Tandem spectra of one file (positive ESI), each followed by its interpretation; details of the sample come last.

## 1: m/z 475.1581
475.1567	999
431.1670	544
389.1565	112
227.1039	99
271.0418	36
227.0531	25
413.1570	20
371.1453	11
Ion C22H28NaO10+, likely [M+Na]+ of C22H28O10; structure open. Estimated probability 0.97. Eluted at 337 s.
Annotated peaks: 227.0531 C8H12NaO6+ | 227.1039 C13H16NaO2+ | 271.0418 C9H12NaO8+ | 389.1565 C19H26NaO7+ (C3H2O3 lost) | 431.1670 C21H28NaO8+ (CO2 lost) | 475.1567 C22H28NaO10+ precursor

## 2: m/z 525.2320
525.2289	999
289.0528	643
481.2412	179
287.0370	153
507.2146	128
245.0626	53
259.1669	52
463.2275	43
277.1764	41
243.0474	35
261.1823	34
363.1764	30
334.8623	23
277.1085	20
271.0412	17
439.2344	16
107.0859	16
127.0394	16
Ion C24H38NaO11+, likely [M+Na]+ of C24H38O11; structure open. Estimated probability 0.93. Eluted at 318 s.
Annotated peaks: 243.0474 C8H12NaO7+ | 245.0626 C8H14NaO7+ | 259.1669 C15H24NaO2+ | 261.1823 C15H26NaO2+ | 277.1764 C15H26NaO3+ | 287.0370 C9H12NaO9+ | 289.0528 C9H14NaO9+ | 363.1764 C18H28NaO6+ | 481.2412 C23H38NaO9+ (CO2 lost) | 525.2289 C24H38NaO11+ precursor

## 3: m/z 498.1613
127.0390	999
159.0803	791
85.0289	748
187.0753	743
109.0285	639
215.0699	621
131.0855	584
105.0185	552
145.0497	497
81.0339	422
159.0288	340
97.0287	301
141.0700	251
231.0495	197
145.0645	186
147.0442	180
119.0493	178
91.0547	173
Ion C22H28NO12+, likely [M+NH4]+ of C22H24O12; structure open. Estimated probability 0.98. Eluted at 342 s.
Annotated peaks: 81.0339 C5H5O+ | 85.0289 C4H5O2+ | 91.0547 C7H7+ | 97.0287 C5H5O2+ | 105.0185 C3H5O4+ | 109.0285 C6H5O2+ | 119.0493 C8H7O+ | 127.0390 C6H7O3+ | 131.0855 C10H11+ | 141.0700 C11H9+ | 145.0497 C6H9O4+ | 145.0645 C10H9O+ | 147.0442 C9H7O2+ | 159.0288 C6H7O5+ | 159.0803 C11H11O+ | 187.0753 C12H11O2+ | 215.0699 C13H11O3+ | 231.0495 C9H11O7+

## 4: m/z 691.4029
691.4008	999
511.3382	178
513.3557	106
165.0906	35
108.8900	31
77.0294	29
Composition C36H60NaO11+; not identified further. Estimated probability 0.93. Eluted at 318 s.
Annotated peaks: 165.0906 C10H13O2+ | 511.3382 C30H48NaO5+ | 691.4008 C36H60NaO11+ precursor

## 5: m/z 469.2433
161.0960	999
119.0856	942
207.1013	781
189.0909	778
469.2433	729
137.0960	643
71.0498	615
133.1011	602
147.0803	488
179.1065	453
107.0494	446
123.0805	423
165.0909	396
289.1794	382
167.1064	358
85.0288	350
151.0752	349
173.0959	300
Tentative composition C24H37O9+. Estimated probability 0.81. Eluted at 330 s.
Annotated peaks: 71.0498 C4H7O+ | 85.0288 C4H5O2+ | 107.0494 C7H7O+ | 119.0856 C9H11+ | 123.0805 C8H11O+ | 133.1011 C10H13+ | 137.0960 C9H13O+ | 147.0803 C10H11O+ | 151.0752 C9H11O2+ | 161.0960 C11H13O+ | 165.0909 C10H13O2+ | 167.1064 C10H15O2+ | 173.0959 C12H13O+ | 179.1065 C11H15O2+ | 189.0909 C12H13O2+ | 207.1013 C12H15O3+ | 289.1794 C18H25O3+ | 469.2433 C24H37O9+ precursor

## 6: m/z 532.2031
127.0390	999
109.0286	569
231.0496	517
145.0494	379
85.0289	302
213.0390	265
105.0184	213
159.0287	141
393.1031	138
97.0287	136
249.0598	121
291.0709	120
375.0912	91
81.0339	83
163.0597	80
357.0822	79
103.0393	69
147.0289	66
Ion C23H34NO13+, likely [M+NH4]+ of C23H30O13; structure open. Estimated probability 0.98. Eluted at 323 s.
Annotated peaks: 81.0339 C5H5O+ | 85.0289 C4H5O2+ | 97.0287 C5H5O2+ | 103.0393 C4H7O3+ | 105.0184 C3H5O4+ | 109.0286 C6H5O2+ | 127.0390 C6H7O3+ | 145.0494 C6H9O4+ | 147.0289 C5H7O5+ | 159.0287 C6H7O5+ | 163.0597 C6H11O5+ | 213.0390 C9H9O6+ | 231.0496 C9H11O7+ | 249.0598 C9H13O8+ | 291.0709 C11H15O9+ | 357.0822 C15H17O10+ | 375.0912 C15H19O11+ | 393.1031 C15H21O12+

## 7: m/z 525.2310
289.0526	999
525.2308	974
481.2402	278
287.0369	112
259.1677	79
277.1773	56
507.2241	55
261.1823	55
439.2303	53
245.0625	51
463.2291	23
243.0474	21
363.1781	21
Ion C24H38NaO11+, likely [M+Na]+ of C24H38O11; structure open. Estimated probability 0.95. Eluted at 319 s.
Annotated peaks: 245.0625 C8H14NaO7+ | 259.1677 C15H24NaO2+ | 261.1823 C15H26NaO2+ | 277.1773 C15H26NaO3+ | 287.0369 C9H12NaO9+ | 289.0526 C9H14NaO9+ | 439.2303 C21H36NaO8+ (C3H2O3 lost) | 481.2402 C23H38NaO9+ (CO2 lost) | 525.2308 C24H38NaO11+ precursor

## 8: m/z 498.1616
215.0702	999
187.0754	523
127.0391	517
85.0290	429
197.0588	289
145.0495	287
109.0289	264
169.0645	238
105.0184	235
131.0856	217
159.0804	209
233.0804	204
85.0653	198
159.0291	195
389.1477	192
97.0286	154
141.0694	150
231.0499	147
Ion C22H28NO12+, likely [M+NH4]+ of C22H24O12; structure open. Estimated probability 0.97. Eluted at 316 s.
Annotated peaks: 85.0290 C4H5O2+ | 85.0653 C5H9O+ | 97.0286 C5H5O2+ | 105.0184 C3H5O4+ | 109.0289 C6H5O2+ | 127.0391 C6H7O3+ | 131.0856 C10H11+ | 141.0694 C11H9+ | 145.0495 C6H9O4+ | 159.0291 C6H7O5+ | 159.0804 C11H11O+ | 169.0645 C12H9O+ | 187.0754 C12H11O2+ | 215.0702 C13H11O3+ | 231.0499 C9H11O7+ | 233.0804 C13H13O4+ | 389.1477 C20H23NO7+•

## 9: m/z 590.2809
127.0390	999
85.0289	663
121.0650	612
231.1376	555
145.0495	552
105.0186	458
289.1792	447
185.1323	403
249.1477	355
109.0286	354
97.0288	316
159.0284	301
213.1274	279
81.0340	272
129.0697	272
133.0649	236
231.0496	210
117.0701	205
Ion C27H44NO13+, likely [M+NH4]+ of C27H40O13; structure open. Estimated probability 0.98. Eluted at 328 s.
Annotated peaks: 81.0340 C5H5O+ | 85.0289 C4H5O2+ | 97.0288 C5H5O2+ | 105.0186 C3H5O4+ | 109.0286 C6H5O2+ | 117.0701 C9H9+ | 121.0650 C8H9O+ | 127.0390 C6H7O3+ | 129.0697 C10H9+ | 133.0649 C9H9O+ | 145.0495 C6H9O4+ | 159.0284 C6H7O5+ | 185.1323 C14H17+ | 213.1274 C15H17O+ | 231.0496 C9H11O7+ | 231.1376 C15H19O2+ | 249.1477 C15H21O3+ | 289.1792 C18H25O3+

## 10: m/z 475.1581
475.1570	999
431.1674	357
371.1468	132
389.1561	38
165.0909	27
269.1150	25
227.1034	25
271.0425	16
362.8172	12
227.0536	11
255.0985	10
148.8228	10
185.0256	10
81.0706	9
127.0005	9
Ion C22H28NaO10+, likely [M+Na]+ of C22H28O10; structure open. Estimated probability 0.94. Eluted at 345 s.
Annotated peaks: 165.0909 C10H13O2+ | 227.1034 C13H16NaO2+ | 269.1150 C15H18NaO3+ | 271.0425 C9H12NaO8+ | 371.1468 C19H24NaO6+ | 389.1561 C19H26NaO7+ (C3H2O3 lost) | 431.1674 C21H28NaO8+ (CO2 lost) | 475.1570 C22H28NaO10+ precursor

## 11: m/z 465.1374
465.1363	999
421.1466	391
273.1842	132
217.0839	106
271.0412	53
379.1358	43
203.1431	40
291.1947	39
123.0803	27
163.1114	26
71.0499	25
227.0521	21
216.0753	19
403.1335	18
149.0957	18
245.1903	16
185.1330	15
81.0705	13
Ion C20H26NaO11+, likely [M+Na]+ of C20H26O11; structure open. Estimated probability 0.91. Eluted at 324 s.
Annotated peaks: 71.0499 C4H7O+ | 123.0803 C8H11O+ | 149.0957 C10H13O+ | 163.1114 C11H15O+ | 203.1431 C14H19O+ | 217.0839 C11H14NaO3+ | 227.0521 C8H12NaO6+ | 379.1358 C17H24NaO8+ (C3H2O3 lost) | 421.1466 C19H26NaO9+ (CO2 lost) | 465.1363 C20H26NaO11+ precursor
Structure candidates for C20H26O11 [M+Na]+, most likely first: CC=Cc1cc(OC)c(OC2OC(COC(=O)CC(=O)O)C(O)C(O)C2O)c(OC)c1 (in silico), p=0.18 | other, p=0.82

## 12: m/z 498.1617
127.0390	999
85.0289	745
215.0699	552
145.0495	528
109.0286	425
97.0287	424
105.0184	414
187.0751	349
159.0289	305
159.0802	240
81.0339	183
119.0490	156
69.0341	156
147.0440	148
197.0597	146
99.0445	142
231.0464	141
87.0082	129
Ion C22H28NO12+, likely [M+NH4]+ of C22H24O12; structure open. Estimated probability 0.99. Eluted at 333 s.
Annotated peaks: 69.0341 C4H5O+ | 81.0339 C5H5O+ | 85.0289 C4H5O2+ | 87.0082 C3H3O3+ | 97.0287 C5H5O2+ | 99.0445 C5H7O2+ | 105.0184 C3H5O4+ | 109.0286 C6H5O2+ | 119.0490 C8H7O+ | 127.0390 C6H7O3+ | 145.0495 C6H9O4+ | 147.0440 C9H7O2+ | 159.0289 C6H7O5+ | 159.0802 C11H11O+ | 187.0751 C12H11O2+ | 197.0597 C13H9O2+ | 215.0699 C13H11O3+

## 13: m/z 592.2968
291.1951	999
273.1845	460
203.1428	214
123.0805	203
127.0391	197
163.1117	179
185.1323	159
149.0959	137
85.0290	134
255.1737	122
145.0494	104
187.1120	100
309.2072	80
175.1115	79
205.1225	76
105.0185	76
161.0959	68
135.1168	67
Ion C27H46NO13+, likely [M+NH4]+ of C27H42O13; structure open. Estimated probability 0.98. Eluted at 323 s.
Annotated peaks: 85.0290 C4H5O2+ | 105.0185 C3H5O4+ | 123.0805 C8H11O+ | 127.0391 C6H7O3+ | 135.1168 C10H15+ | 145.0494 C6H9O4+ | 149.0959 C10H13O+ | 161.0959 C11H13O+ | 163.1117 C11H15O+ | 175.1115 C12H15O+ | 185.1323 C14H17+ | 187.1120 C13H15O+ | 203.1428 C14H19O+ | 205.1225 C13H17O2+ | 255.1737 C18H23O+ | 273.1845 C18H25O2+ | 291.1951 C18H27O3+ | 309.2072 C18H29O4+

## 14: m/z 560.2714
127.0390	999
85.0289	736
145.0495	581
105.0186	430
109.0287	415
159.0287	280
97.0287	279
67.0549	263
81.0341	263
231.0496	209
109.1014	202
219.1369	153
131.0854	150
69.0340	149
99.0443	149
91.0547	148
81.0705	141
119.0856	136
Ion C26H42NO12+, likely [M+NH4]+ of C26H38O12; structure open. Estimated probability 0.94. Eluted at 315 s.
Annotated peaks: 67.0549 C5H7+ | 69.0340 C4H5O+ | 81.0341 C5H5O+ | 81.0705 C6H9+ | 85.0289 C4H5O2+ | 91.0547 C7H7+ | 97.0287 C5H5O2+ | 99.0443 C5H7O2+ | 105.0186 C3H5O4+ | 109.0287 C6H5O2+ | 109.1014 C8H13+ | 119.0856 C9H11+ | 127.0390 C6H7O3+ | 131.0854 C10H11+ | 145.0495 C6H9O4+ | 159.0287 C6H7O5+ | 231.0496 C9H11O7+

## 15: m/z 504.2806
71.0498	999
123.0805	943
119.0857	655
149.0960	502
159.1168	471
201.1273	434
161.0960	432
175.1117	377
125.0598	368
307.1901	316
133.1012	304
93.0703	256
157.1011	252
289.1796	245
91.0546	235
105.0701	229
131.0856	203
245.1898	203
Ion C24H42NO10+, likely [M+NH4]+ of C24H38O10; structure open. Estimated probability 0.90. Eluted at 329 s.
Annotated peaks: 71.0498 C4H7O+ | 91.0546 C7H7+ | 93.0703 C7H9+ | 105.0701 C8H9+ | 119.0857 C9H11+ | 123.0805 C8H11O+ | 125.0598 C7H9O2+ | 131.0856 C10H11+ | 133.1012 C10H13+ | 149.0960 C10H13O+ | 157.1011 C12H13+ | 159.1168 C12H15+ | 161.0960 C11H13O+ | 175.1117 C12H15O+ | 201.1273 C14H17O+ | 245.1898 C17H25O+ | 307.1901 C18H27O4+

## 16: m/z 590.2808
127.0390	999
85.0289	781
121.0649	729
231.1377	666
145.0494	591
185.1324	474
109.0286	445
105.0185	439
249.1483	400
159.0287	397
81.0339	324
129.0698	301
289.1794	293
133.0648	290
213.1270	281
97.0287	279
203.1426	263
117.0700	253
Ion C27H44NO13+, likely [M+NH4]+ of C27H40O13; structure open. Estimated probability 0.98. Eluted at 327 s.
Annotated peaks: 81.0339 C5H5O+ | 85.0289 C4H5O2+ | 97.0287 C5H5O2+ | 105.0185 C3H5O4+ | 109.0286 C6H5O2+ | 117.0700 C9H9+ | 121.0649 C8H9O+ | 127.0390 C6H7O3+ | 129.0698 C10H9+ | 133.0648 C9H9O+ | 145.0494 C6H9O4+ | 159.0287 C6H7O5+ | 185.1324 C14H17+ | 203.1426 C14H19O+ | 213.1270 C15H17O+ | 231.1377 C15H19O2+ | 249.1483 C15H21O3+ | 289.1794 C18H25O3+

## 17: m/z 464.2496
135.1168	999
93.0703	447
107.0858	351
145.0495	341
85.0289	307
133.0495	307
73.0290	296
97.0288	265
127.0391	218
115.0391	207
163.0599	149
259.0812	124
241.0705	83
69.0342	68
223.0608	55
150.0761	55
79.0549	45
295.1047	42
[M+NH4]+ of C21H34O10: CC1(C)C2CC=C(COC3OC(COC4OCC(O)(CO)C4O)C(O)C(O)C3O)C1C2, or an isomer much like it. Likely class: Prenol lipids. Estimated probability 0.93. Eluted at 310 s.
Annotated peaks: 69.0342 C4H5O+ | 73.0290 C3H5O2+ | 79.0549 C6H7+ | 85.0289 C4H5O2+ | 93.0703 C7H9+ | 97.0288 C5H5O2+ | 107.0858 C8H11+ | 115.0391 C5H7O3+ | 127.0391 C6H7O3+ | 133.0495 C5H9O4+ | 135.1168 C10H15+ | 145.0495 C6H9O4+ | 150.0761 C5H12NO4+ | 163.0599 C6H11O5+ | 223.0608 C11H11O5+ | 241.0705 C11H13O6+ | 259.0812 C11H15O7+
Structure candidates for C21H34O10 [M+NH4]+, most likely first: CC1(C)C2CC=C(COC3OC(COC4OC(CO)C(O)C4O)C(O)C(O)C3O)C1C2, p=0.09 | CC1(C)C2CC=C(COC3OC(COC4OCC(O)(CO)C4O)C(O)C(O)C3O)C1C2, p=0.09 | CC1(C)C2C=C(COC3OC(COC4OCC(O)(CO)C4O)C(O)C(O)C3O)CC1C2, p=0.08 | CC1(C)C2CC=C(COC3OC(COC4OCC(O)C(O)C4O)C(O)C(O)C3O)C1C2, p=0.05 | other, p=0.69

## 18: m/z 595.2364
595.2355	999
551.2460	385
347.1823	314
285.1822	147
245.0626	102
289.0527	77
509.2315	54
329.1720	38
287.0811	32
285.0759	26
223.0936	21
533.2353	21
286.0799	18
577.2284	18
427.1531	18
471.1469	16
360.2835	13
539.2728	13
Ion C27H40NaO13+, likely [M+Na]+ of C27H40O13; structure open. Estimated probability 0.99. Eluted at 341 s.
Annotated peaks: 223.0936 C10H16NaO4+ | 245.0626 C8H14NaO7+ | 285.0759 C16H13O5+ | 285.1822 C17H26NaO2+ | 289.0527 C9H14NaO9+ | 329.1720 C18H26NaO4+ | 347.1823 C18H28NaO5+ | 471.1469 C19H28NaO12+ | 533.2353 C26H38NaO10+ (CH2O3 lost) | 551.2460 C26H40NaO11+ (CO2 lost) | 577.2284 C27H38NaO12+ (H2O lost) | 595.2355 C27H40NaO13+ precursor

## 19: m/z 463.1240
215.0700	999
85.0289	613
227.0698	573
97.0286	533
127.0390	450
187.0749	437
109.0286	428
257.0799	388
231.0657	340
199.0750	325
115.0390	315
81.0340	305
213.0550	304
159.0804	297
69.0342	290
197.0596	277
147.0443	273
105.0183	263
Composition C22H23O11+; not identified further. Estimated probability 0.98. Eluted at 335 s.
Annotated peaks: 69.0342 C4H5O+ | 81.0340 C5H5O+ | 85.0289 C4H5O2+ | 97.0286 C5H5O2+ | 105.0183 C3H5O4+ | 109.0286 C6H5O2+ | 115.0390 C5H7O3+ | 127.0390 C6H7O3+ | 147.0443 C9H7O2+ | 159.0804 C11H11O+ | 187.0749 C12H11O2+ | 197.0596 C13H9O2+ | 199.0750 C13H11O2+ | 213.0550 C13H9O3+ | 215.0700 C13H11O3+ | 227.0698 C14H11O3+ | 231.0657 C13H11O4+ | 257.0799 C15H13O4+

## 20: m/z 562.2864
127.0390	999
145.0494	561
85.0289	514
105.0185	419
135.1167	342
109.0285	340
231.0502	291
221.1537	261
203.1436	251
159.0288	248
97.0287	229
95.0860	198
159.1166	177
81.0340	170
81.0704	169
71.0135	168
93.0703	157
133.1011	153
Ion C26H44NO12+, likely [M+NH4]+ of C26H40O12; structure open. Estimated probability 0.98. Eluted at 312 s.
Annotated peaks: 71.0135 C3H3O2+ | 81.0340 C5H5O+ | 81.0704 C6H9+ | 85.0289 C4H5O2+ | 93.0703 C7H9+ | 95.0860 C7H11+ | 97.0287 C5H5O2+ | 105.0185 C3H5O4+ | 109.0285 C6H5O2+ | 127.0390 C6H7O3+ | 133.1011 C10H13+ | 135.1167 C10H15+ | 145.0494 C6H9O4+ | 159.0288 C6H7O5+ | 159.1166 C12H15+ | 203.1436 C14H19O+ | 221.1537 C14H21O2+ | 231.0502 C9H11O7+

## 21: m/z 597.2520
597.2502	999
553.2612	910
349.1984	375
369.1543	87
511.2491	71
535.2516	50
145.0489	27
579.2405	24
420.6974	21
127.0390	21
Ion C27H42NaO13+, likely [M+Na]+ of C27H42O13; structure open. Estimated probability 0.97. Eluted at 334 s.
Annotated peaks: 349.1984 C18H30NaO5+ | 535.2516 C26H40NaO10+ (CH2O3 lost) | 553.2612 C26H42NaO11+ (CO2 lost) | 597.2502 C27H42NaO13+ precursor

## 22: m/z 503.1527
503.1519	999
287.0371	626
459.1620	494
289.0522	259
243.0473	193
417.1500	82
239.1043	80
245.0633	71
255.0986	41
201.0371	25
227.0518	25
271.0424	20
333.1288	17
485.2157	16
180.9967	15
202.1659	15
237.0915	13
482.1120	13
Ion C23H28NaO11+, likely [M+Na]+ of C23H28O11; structure open. Estimated probability 0.99. Eluted at 322 s.
Annotated peaks: 201.0371 C6H10NaO6+ | 239.1043 C14H16NaO2+ | 243.0473 C8H12NaO7+ | 245.0633 C8H14NaO7+ | 255.0986 C14H16NaO3+ | 287.0371 C9H12NaO9+ | 289.0522 C9H14NaO9+ | 459.1620 C22H28NaO9+ (CO2 lost) | 503.1519 C23H28NaO11+ precursor

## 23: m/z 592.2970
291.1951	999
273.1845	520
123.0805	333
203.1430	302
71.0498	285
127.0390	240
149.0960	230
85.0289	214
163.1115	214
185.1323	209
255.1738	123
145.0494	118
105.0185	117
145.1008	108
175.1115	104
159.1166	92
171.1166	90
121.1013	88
Ion C27H46NO13+, likely [M+NH4]+ of C27H42O13; structure open. Estimated probability 0.98. Eluted at 333 s.
Annotated peaks: 71.0498 C4H7O+ | 85.0289 C4H5O2+ | 105.0185 C3H5O4+ | 121.1013 C9H13+ | 123.0805 C8H11O+ | 127.0390 C6H7O3+ | 145.0494 C6H9O4+ | 145.1008 C11H13+ | 149.0960 C10H13O+ | 159.1166 C12H15+ | 163.1115 C11H15O+ | 171.1166 C13H15+ | 175.1115 C12H15O+ | 185.1323 C14H17+ | 203.1430 C14H19O+ | 255.1738 C18H23O+ | 273.1845 C18H25O2+ | 291.1951 C18H27O3+

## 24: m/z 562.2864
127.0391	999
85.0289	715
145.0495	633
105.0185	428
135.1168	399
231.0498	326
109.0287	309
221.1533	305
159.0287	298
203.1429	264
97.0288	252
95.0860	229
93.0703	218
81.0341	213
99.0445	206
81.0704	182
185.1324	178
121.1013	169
Ion C26H44NO12+, likely [M+NH4]+ of C26H40O12; structure open. Estimated probability 0.98. Eluted at 311 s.
Annotated peaks: 81.0341 C5H5O+ | 81.0704 C6H9+ | 85.0289 C4H5O2+ | 93.0703 C7H9+ | 95.0860 C7H11+ | 97.0288 C5H5O2+ | 99.0445 C5H7O2+ | 105.0185 C3H5O4+ | 109.0287 C6H5O2+ | 121.1013 C9H13+ | 127.0391 C6H7O3+ | 135.1168 C10H15+ | 145.0495 C6H9O4+ | 159.0287 C6H7O5+ | 185.1324 C14H17+ | 203.1429 C14H19O+ | 221.1533 C14H21O2+ | 231.0498 C9H11O7+

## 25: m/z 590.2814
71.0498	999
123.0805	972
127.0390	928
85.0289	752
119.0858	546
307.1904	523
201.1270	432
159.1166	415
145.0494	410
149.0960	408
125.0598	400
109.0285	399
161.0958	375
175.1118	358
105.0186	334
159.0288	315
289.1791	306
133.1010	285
Ion C27H44NO13+, likely [M+NH4]+ of C27H40O13; structure open. Estimated probability 0.93. Eluted at 340 s.
Annotated peaks: 71.0498 C4H7O+ | 85.0289 C4H5O2+ | 105.0186 C3H5O4+ | 109.0285 C6H5O2+ | 119.0858 C9H11+ | 123.0805 C8H11O+ | 125.0598 C7H9O2+ | 127.0390 C6H7O3+ | 133.1010 C10H13+ | 145.0494 C6H9O4+ | 149.0960 C10H13O+ | 159.0288 C6H7O5+ | 159.1166 C12H15+ | 161.0958 C11H13O+ | 175.1118 C12H15O+ | 201.1270 C14H17O+ | 289.1791 C18H25O3+ | 307.1904 C18H27O4+

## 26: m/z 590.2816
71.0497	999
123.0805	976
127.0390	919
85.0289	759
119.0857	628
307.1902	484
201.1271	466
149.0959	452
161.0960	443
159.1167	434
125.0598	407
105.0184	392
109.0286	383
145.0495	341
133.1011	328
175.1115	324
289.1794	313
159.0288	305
Ion C27H44NO13+, likely [M+NH4]+ of C27H40O13; structure open. Estimated probability 0.93. Eluted at 339 s.
Annotated peaks: 71.0497 C4H7O+ | 85.0289 C4H5O2+ | 105.0184 C3H5O4+ | 109.0286 C6H5O2+ | 119.0857 C9H11+ | 123.0805 C8H11O+ | 125.0598 C7H9O2+ | 127.0390 C6H7O3+ | 133.1011 C10H13+ | 145.0495 C6H9O4+ | 149.0959 C10H13O+ | 159.0288 C6H7O5+ | 159.1167 C12H15+ | 161.0960 C11H13O+ | 175.1115 C12H15O+ | 201.1271 C14H17O+ | 289.1794 C18H25O3+ | 307.1902 C18H27O4+

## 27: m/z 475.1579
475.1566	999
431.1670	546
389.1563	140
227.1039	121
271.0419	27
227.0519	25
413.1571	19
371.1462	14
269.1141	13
Ion C22H28NaO10+, likely [M+Na]+ of C22H28O10; structure open. Estimated probability 0.96. Eluted at 338 s.
Annotated peaks: 227.0519 C8H12NaO6+ | 227.1039 C13H16NaO2+ | 271.0419 C9H12NaO8+ | 389.1563 C19H26NaO7+ (C3H2O3 lost) | 431.1670 C21H28NaO8+ (CO2 lost) | 475.1566 C22H28NaO10+ precursor

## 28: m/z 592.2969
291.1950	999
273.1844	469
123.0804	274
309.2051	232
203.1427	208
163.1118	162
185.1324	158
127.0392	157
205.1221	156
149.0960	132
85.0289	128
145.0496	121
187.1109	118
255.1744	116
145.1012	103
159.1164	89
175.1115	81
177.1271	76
Ion C27H46NO13+, likely [M+NH4]+ of C27H42O13; structure open. Estimated probability 0.97. Eluted at 324 s.
Annotated peaks: 85.0289 C4H5O2+ | 123.0804 C8H11O+ | 127.0392 C6H7O3+ | 145.0496 C6H9O4+ | 145.1012 C11H13+ | 149.0960 C10H13O+ | 159.1164 C12H15+ | 163.1118 C11H15O+ | 175.1115 C12H15O+ | 177.1271 C12H17O+ | 185.1324 C14H17+ | 187.1109 C13H15O+ | 203.1427 C14H19O+ | 205.1221 C13H17O2+ | 255.1744 C18H23O+ | 273.1844 C18H25O2+ | 291.1950 C18H27O3+ | 309.2051 C18H29O4+

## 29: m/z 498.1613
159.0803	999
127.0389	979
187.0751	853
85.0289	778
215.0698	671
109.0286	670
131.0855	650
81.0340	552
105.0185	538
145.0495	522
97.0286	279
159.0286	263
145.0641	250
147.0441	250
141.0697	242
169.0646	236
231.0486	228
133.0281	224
Ion C22H28NO12+, likely [M+NH4]+ of C22H24O12; structure open. Estimated probability 0.98. Eluted at 341 s.
Annotated peaks: 81.0340 C5H5O+ | 85.0289 C4H5O2+ | 97.0286 C5H5O2+ | 105.0185 C3H5O4+ | 109.0286 C6H5O2+ | 127.0389 C6H7O3+ | 131.0855 C10H11+ | 133.0281 C8H5O2+ | 141.0697 C11H9+ | 145.0495 C6H9O4+ | 145.0641 C10H9O+ | 147.0441 C9H7O2+ | 159.0286 C6H7O5+ | 159.0803 C11H11O+ | 169.0646 C12H9O+ | 187.0751 C12H11O2+ | 215.0698 C13H11O3+

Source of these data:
Source: Leucanthemum
Mass spectrometer: Orbitrap Fusion
Study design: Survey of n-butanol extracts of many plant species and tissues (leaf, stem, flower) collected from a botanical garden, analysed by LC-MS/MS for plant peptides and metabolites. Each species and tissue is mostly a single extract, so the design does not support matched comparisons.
Material: leaf
Setting: botanical garden, adult live plants
Title: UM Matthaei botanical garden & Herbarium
Tags: Plant peptides
Accession: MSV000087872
